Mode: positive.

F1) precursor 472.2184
405.1547 (100, C21H25O8+), 359.1494 (92, C20H23O6+), 437.1851 (85), 419.1682 (76), 377.1605 (76, C20H25O7+), 345.1339 (74, C19H21O6+), 387.1438 (69, C21H23O7+), 299.1282 (64), 423.1729 (62), 327.1229 (58, C19H19O5+), 317.1388 (56), 331.1547 (52, C19H23O5+), 377.1220 (51), 391.1763 (49, C21H27O7+), 313.1439 (49, C19H21O4+), 285.1124 (47), 271.1330 (47), 303.1231 (46), 331.1177 (46), 363.1445 (45, C19H23O7+), 257.1173 (45, C16H17O3+), 317.1018 (43)
Call: C22H34NO10+; most likely C22H30O10 as [M+NH4]+. No structure assigned. Estimated probability 0.97. RT = 388 s

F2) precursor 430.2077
363.1443 (100, C19H23O7+), 395.1704 (97, C20H27O8+), 335.1493 (95, C18H23O6+), 317.1385 (94, C18H21O5+), 381.1555 (90, C19H25O8+), 303.1229 (80, C17H19O5+), 335.1122 (66, C17H19O7+), 377.1594 (64, C20H25O7+), 321.1336 (64, C17H21O6+), 275.1280 (63), 257.1175 (61), 345.1335 (60, C19H21O6+), 381.1168 (60), 285.1123 (59, C17H17O4+), 215.1071 (56, C14H15O2+), 349.1650 (56, C19H25O6+), 289.1438 (55, C17H21O4+), 261.1126 (50), 349.1280 (50, C18H21O7+), 353.1601 (49, C18H25O7+), 229.1226 (49, C15H17O2+), 243.1020 (49)
Call: C20H32NO9+; most likely C20H28O9 as [M+NH4]+. No structure assigned. Estimated probability 1.00. RT = 393 s

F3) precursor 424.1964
389.1599 (100, C21H25O7+), 407.1697 (86, C21H27O8+), 329.1389 (51, C19H21O5+), 361.1652 (51, C20H25O6+), 375.1439 (46, C20H23O7+), 343.1543 (45, C20H23O5+), 357.1338 (35, C20H21O6+), 283.1334 (34, C18H19O3+), 311.1284 (34, C19H19O4+), 389.1989 (34), 371.1487 (34, C21H23O6+), 301.1441 (30, C18H21O4+), 347.1498 (28, C19H23O6+), 371.1871 (28), 315.1600 (27, C19H23O4+), 269.1178 (26), 343.1914 (23), 297.1487 (23, C19H21O3+), 255.1385 (23, C17H19O2+), 241.1228 (22, C16H17O2+), 325.1440 (22, C20H21O4+), 424.2007 (20, C21H30NO8+ precursor)
Call: C21H30NO8+; most likely C21H26O8 as [M+NH4]+. No structure assigned. Estimated probability 0.94. RT = 393 s

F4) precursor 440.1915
405.1541 (100, C21H25O8+), 423.1605 (85), 405.1928 (74), 391.1393 (72, C20H23O8+), 345.1335 (71, C19H21O6+), 373.1284 (62, C20H21O7+), 387.1811 (58), 377.1602 (55, C20H25O7+), 359.1492 (54, C20H23O6+), 327.1227 (50, C19H19O5+), 299.1283 (48, C18H19O4+), 363.1443 (46, C19H23O7+), 387.1430 (44), 285.1127 (42), 327.1597 (41, C20H23O4+), 359.1866 (40), 257.1177 (37, C16H17O3+), 345.1711 (37), 99.0442 (37, C5H7O2+), 317.1388 (37, C18H21O5+), 313.1438 (35, C19H21O4+), 313.1073 (34, C18H17O5+)
Call: C21H30NO9+; most likely C21H26O9 as [M+NH4]+. No structure assigned. Estimated probability 0.97. RT = 386 s

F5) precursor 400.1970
365.1594 (100, C19H25O7+), 305.1384 (65, C17H21O5+), 333.1334 (63, C18H21O6+), 351.1442 (61, C18H23O7+), 319.1541 (56, C18H23O5+), 383.1702 (53, C19H27O8+), 347.1488 (50, C19H23O6+), 287.1278 (49, C17H19O4+), 337.1649 (42, C18H25O6+), 259.1330 (39, C16H19O3+), 245.1174 (38), 315.1227 (33, C18H19O5+), 273.1123 (33, C16H17O4+), 291.1228 (32, C16H19O5+), 323.1493 (28, C17H23O6+), 301.1434 (27, C18H21O4+), 204.1749 (26, C14H22N+), 347.1862 (26), 277.1433 (25, C16H21O4+), 227.1074 (25), 241.1227 (23, C16H17O2+), 305.1022 (23, C16H17O6+)
Call: The ion is C19H30NO8+. Estimated probability 1.00. RT = 386 s

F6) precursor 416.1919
367.1393 (100, C18H23O8+), 349.1285 (95, C18H21O7+), 321.1337 (92, C17H21O6+), 381.1545 (87, C19H25O8+), 289.1074 (78, C16H17O5+), 303.1232 (68, C17H19O5+), 261.1127 (62), 307.1180 (57, C16H19O6+), 339.1445 (57, C17H23O7+), 353.1602 (53, C18H25O7+), 275.1281 (53, C16H19O4+), 335.1494 (53, C18H23O6+), 243.1022 (46), 363.1435 (43, C19H23O7+), 247.0968 (43), 271.0968 (42, C16H15O4+), 331.1176 (42, C18H19O6+), 215.1073 (42, C14H15O2+), 399.1642 (41), 201.0912 (41, C13H13O2+), 363.1813 (40), 219.1017 (39, C13H15O3+)
Call: C19H30NO9+; most likely C19H26O9 as [M+NH4]+. No structure assigned. Estimated probability 0.99. RT = 391 s

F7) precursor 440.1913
405.1547 (100, C21H25O8+), 405.1938 (75), 391.1404 (75), 345.1346 (73, C19H21O6+), 423.1583 (72), 373.1292 (57, C20H21O7+), 387.1826 (55), 377.1606 (53, C20H25O7+), 327.1236 (45, C19H19O5+), 299.1291 (44), 363.1456 (44), 327.1610 (44), 359.1498 (42, C20H23O6+), 359.1875 (40), 345.1715 (40), 423.2078 (39), 285.1135 (39), 317.1398 (39), 373.1676 (37), 341.1765 (35), 257.1174 (34, C16H17O3+), 313.1444 (34, C19H21O4+)
Call: The ion is C21H30NO9+. Estimated probability 0.99. RT = 392 s

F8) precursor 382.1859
347.1493 (100, C19H23O6+), 365.1599 (93, C19H25O7+), 115.0754 (54, C6H11O2+), 319.1544 (51, C18H23O5+), 301.1438 (46, C18H21O4+), 347.1866 (46), 329.1384 (41, C19H21O5+), 287.1283 (41, C17H19O4+), 333.1338 (38, C18H21O6+), 329.1752 (38), 382.1873 (33, C19H28NO7+ precursor), 305.1386 (32, C17H21O5+), 365.1977 (31), 350.1613 (27), 241.1227 (26, C16H17O2+), 259.1333 (26, C16H19O3+), 315.1230 (26, C18H19O5+), 301.1801 (25), 269.1176 (24, C17H17O3+), 227.1074 (21), 273.1488 (21, C17H21O3+), 243.1381 (20, C16H19O2+)
Call: C19H28NO7+; most likely C19H24O7 as [M+NH4]+. No structure assigned. Estimated probability 0.93. RT = 393 s

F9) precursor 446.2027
379.1400 (100, C19H23O8+), 351.1453 (94), 397.1508 (80, C19H25O9+), 333.1344 (79, C18H21O6+), 319.1188 (77, C17H19O6+), 411.1654 (73, C20H27O9+), 273.1133 (72), 301.1082 (63, C17H17O5+), 291.1238 (59), 337.1296 (58), 259.0977 (57), 361.1290 (55, C19H21O7+), 347.1137 (51, C18H19O7+), 365.1620 (51), 231.1017 (50, C14H15O3+), 305.1397 (50), 393.1502 (46), 245.1171 (44, C15H17O3+), 365.1240 (43, C18H21O8+), 315.1239 (41, C18H19O5+), 305.1032 (40), 287.0927 (39)
Call: C20H32NO10+; most likely C20H28O10 as [M+NH4]+. No structure assigned. Estimated probability 0.98. RT = 388 s

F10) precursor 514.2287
114.0915 (100), 89.0598 (98, C4H9O2+), 99.0442 (80, C5H7O2+), 133.0860 (77, C6H13O3+), 242.1754 (61, C13H24NO3+), 355.2595 (55), 99.0805 (31, C6H11O+), 303.1808 (22, C15H27O6+), 87.0442 (18, C4H7O2+), 81.0701 (16, C6H9+), 177.1123 (14, C8H17O4+), 347.2071 (13, C17H31O7+), 259.2012 (13), 497.2967 (13), 482.3228 (13), 129.0911 (12, C7H13O2+), 259.1549 (11, C13H23O5+), 146.1176 (11), 143.1069 (9, C8H15O2+), 228.1595 (9, C12H22NO3+), 354.2760 (9), 209.1651 (7)
Call: The ion is C24H36NO11+. Estimated probability 0.91. RT = 393 s

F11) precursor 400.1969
365.1592 (100, C19H25O7+), 305.1381 (71, C17H21O5+), 333.1333 (67, C18H21O6+), 351.1440 (67, C18H23O7+), 383.1700 (64, C19H27O8+), 319.1540 (54, C18H23O5+), 287.1277 (52, C17H19O4+), 347.1486 (52, C19H23O6+), 337.1646 (51, C18H25O6+), 259.1328 (45, C16H19O3+), 245.1173 (41), 273.1121 (35, C16H17O4+), 323.1492 (34, C17H23O6+), 315.1227 (33, C18H19O5+), 291.1226 (32, C16H19O5+), 301.1434 (27, C18H21O4+), 277.1432 (26, C16H21O4+), 217.1222 (25, C14H17O2+), 227.1075 (25), 231.1022 (24), 323.1121 (24, C16H19O7+), 347.1862 (23)
Call: C19H30NO8+; most likely C19H26O8 as [M+NH4]+. No structure assigned. Estimated probability 0.99. RT = 392 s

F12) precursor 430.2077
335.1494 (100, C18H23O6+), 363.1444 (95, C19H23O7+), 395.1703 (95, C20H27O8+), 317.1385 (84, C18H21O5+), 381.1553 (78, C19H25O8+), 303.1230 (71, C17H19O5+), 377.1595 (61, C20H25O7+), 335.1123 (58, C17H19O7+), 345.1339 (55, C19H21O6+), 275.1278 (51), 257.1175 (50), 289.1437 (50, C17H21O4+), 349.1652 (49, C19H25O6+), 285.1123 (49, C17H17O4+), 289.1073 (48), 321.1336 (47, C17H21O6+), 381.1169 (47), 353.1604 (46, C18H25O7+), 261.1125 (46), 243.1019 (43), 349.1283 (42, C18H21O7+), 215.1072 (42, C14H15O2+)
Call: C20H32NO9+; most likely C20H28O9 as [M+NH4]+. No structure assigned. Estimated probability 0.99. RT = 387 s

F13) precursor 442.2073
407.1705 (100, C21H27O8+), 375.1447 (77, C20H23O7+), 393.1556 (76, C20H25O8+), 347.1497 (72, C19H23O6+), 329.1388 (68, C19H21O5+), 389.1597 (54, C21H25O7+), 361.1653 (53, C20H25O6+), 301.1439 (49, C18H21O4+), 287.1282 (47), 315.1230 (45, C18H19O5+), 425.1867 (42), 379.1764 (42, C20H27O7+), 269.1176 (41), 357.1335 (37, C20H21O6+), 333.1336 (36, C18H21O6+), 365.1602 (33, C19H25O7+), 241.1232 (32, C16H17O2+), 347.1120 (32, C18H19O7+), 273.1126 (31), 227.1075 (30, C15H15O2+), 297.1126 (30, C18H17O4+), 311.1281 (30, C19H19O4+)
Call: C21H32NO9+; most likely C21H28O9 as [M+NH4]+. No structure assigned. Estimated probability 0.98. RT = 391 s

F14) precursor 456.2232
361.1279 (100, C19H21O7+), 421.1476 (90), 421.1882 (89), 407.1336 (86), 389.1604 (83, C21H25O7+), 343.1547 (79, C20H23O5+), 403.1759 (76, C22H27O7+), 361.1659 (69, C20H25O6+), 389.1222 (66), 315.1228 (66), 375.1814 (62, C21H27O6+), 343.1174 (60, C19H19O6+), 393.1542 (60, C20H25O8+), 329.1387 (59, C19H21O5+), 301.1072 (57), 371.1493 (55, C21H23O6+), 375.1435 (54, C20H23O7+), 301.1439 (53), 283.1329 (52), 329.1019 (52), 347.1495 (52, C19H23O6+), 407.1726 (51)
Call: C22H34NO9+; most likely C22H30O9 as [M+NH4]+. No structure assigned. Estimated probability 0.99. RT = 387 s

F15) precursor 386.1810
351.1451 (100, C18H23O7+), 337.1296 (88), 291.1239 (85, C16H19O5+), 319.1187 (70, C17H19O6+), 369.1558 (69, C18H25O8+), 351.1820 (56), 323.1502 (55, C17H23O6+), 231.1020 (55), 273.1134 (55, C16H17O4+), 305.1397 (52), 245.1183 (50, C15H17O3+), 259.0978 (44), 309.1345 (42, C16H21O6+), 263.1289 (41, C15H19O4+), 333.1710 (41), 277.1083 (40, C15H17O5+), 217.1223 (34, C14H17O2+), 333.1340 (34, C18H21O6+), 305.1758 (33), 203.1069 (32, C13H15O2+), 319.1553 (32), 273.1495 (32, C17H21O3+)
Call: C18H28NO8+; most likely C18H24O8 as [M+NH4]+. No structure assigned. Estimated probability 0.99. RT = 390 s

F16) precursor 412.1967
377.1599 (100, C20H25O7+), 395.1707 (66, C20H27O8+), 317.1388 (53, C18H21O5+), 331.1545 (48, C19H23O5+), 363.1448 (47, C19H23O7+), 349.1652 (41, C19H25O6+), 345.1339 (41, C19H21O6+), 359.1492 (41, C20H23O6+), 299.1284 (38, C18H19O4+), 271.1332 (32, C17H19O3+), 289.1439 (27, C17H21O4+), 335.1495 (27, C18H23O6+), 303.1596 (25, C18H23O4+), 257.1177 (23), 359.1868 (23), 313.1440 (23, C19H21O4+), 303.1232 (22, C17H19O5+), 285.1489 (22, C18H21O3+), 229.1227 (22, C15H17O2+), 243.1383 (20, C16H19O2+), 377.1984 (20), 327.1229 (19, C19H19O5+)
Call: C20H30NO8+; most likely C20H26O8 as [M+NH4]+. No structure assigned. Estimated probability 0.97. RT = 389 s

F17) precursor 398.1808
363.1434 (100, C19H23O7+), 363.1811 (91), 381.1544 (83, C19H25O8+), 303.1230 (77, C17H19O5+), 349.1284 (68, C18H21O7+), 345.1704 (61), 335.1492 (58, C18H23O6+), 317.1385 (53, C18H21O5+), 331.1178 (49, C18H19O6+), 317.1753 (48), 285.1126 (44, C17H17O4+), 285.1487 (43, C18H21O3+), 257.1175 (43, C16H17O3+), 381.1926 (42), 321.1335 (41, C17H21O6+), 275.1280 (40, C16H19O4+), 303.1595 (35, C18H23O4+), 299.1645 (35), 289.1437 (35, C17H21O4+), 345.1327 (35, C19H21O6+), 243.1018 (34), 229.1227 (33, C15H17O2+)
Call: C19H28NO8+; most likely C19H24O8 as [M+NH4]+. No structure assigned. Estimated probability 0.97. RT = 389 s

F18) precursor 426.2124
391.1759 (100, C21H27O7+), 409.1872 (54, C21H29O8+), 345.1704 (53, C20H25O5+), 373.1648 (52, C21H25O6+), 331.1547 (50, C19H23O5+), 313.1440 (46, C19H21O4+), 359.1497 (45, C20H23O6+), 377.1606 (41, C20H25O7+), 409.1484 (41), 391.1367 (41), 363.1813 (37, C20H27O6+), 363.1432 (36, C19H23O7+), 331.1177 (35, C18H19O6+), 285.1490 (34, C18H21O3+), 377.1228 (32), 327.1595 (30, C20H23O4+), 271.1333 (30), 317.1387 (29, C18H21O5+), 299.1283 (28, C18H19O4+), 303.1231 (28), 349.1281 (28, C18H21O7+), 341.1391 (26, C20H21O5+)
Call: The ion is C21H32NO8+. Estimated probability 1.00. RT = 392 s

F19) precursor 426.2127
391.1761 (100, C21H27O7+), 373.1653 (63, C21H25O6+), 409.1869 (62, C21H29O8+), 345.1705 (61, C20H25O5+), 99.0442 (57, C5H7O2+), 359.1498 (53, C20H23O6+), 331.1548 (51, C19H23O5+), 391.1374 (50), 409.1481 (46), 313.1440 (43, C19H21O4+), 377.1232 (43), 215.1282 (42, C11H19O4+), 377.1612 (40), 331.1179 (40, C18H19O6+), 363.1815 (38, C20H27O6+), 285.1488 (36, C18H21O3+), 363.1435 (35, C19H23O7+), 349.1285 (33, C18H21O7+), 327.1598 (32, C20H23O4+), 317.1389 (32, C18H21O5+), 271.1333 (30), 299.1287 (29, C18H19O4+)
Call: C21H32NO8+; most likely C21H28O8 as [M+NH4]+. No structure assigned. Estimated probability 0.97. RT = 386 s

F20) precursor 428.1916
393.1537 (100, C20H25O8+), 333.1335 (81, C18H21O6+), 379.1390 (79, C19H23O8+), 361.1281 (68, C19H21O7+), 315.1228 (57, C18H19O5+), 411.1617 (54), 365.1597 (53, C19H25O7+), 273.1124 (53), 393.1930 (53), 301.1072 (52, C17H17O5+), 347.1492 (51, C19H23O6+), 287.1279 (49, C17H19O4+), 351.1443 (49, C18H23O7+), 375.1811 (46), 315.1594 (40, C19H23O4+), 319.1177 (38, C17H19O6+), 375.1428 (37), 361.1657 (37), 255.1019 (34), 227.1074 (33, C15H15O2+), 301.1436 (33, C18H21O4+), 305.1385 (33, C17H21O5+)
Call: C20H30NO9+; most likely C20H26O9 as [M+NH4]+. No structure assigned. Estimated probability 0.95. RT = 389 s

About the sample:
Source given for the study: environmental samples
Mass spectrometer: Q Exactive
Study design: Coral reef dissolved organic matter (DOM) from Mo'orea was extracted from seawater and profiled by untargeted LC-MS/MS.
Method: Q Exactive LC-MS/MS, PPL extract
Setting: coral reef, Mo'orea
Material: seawater DOM (PPL extract)
Data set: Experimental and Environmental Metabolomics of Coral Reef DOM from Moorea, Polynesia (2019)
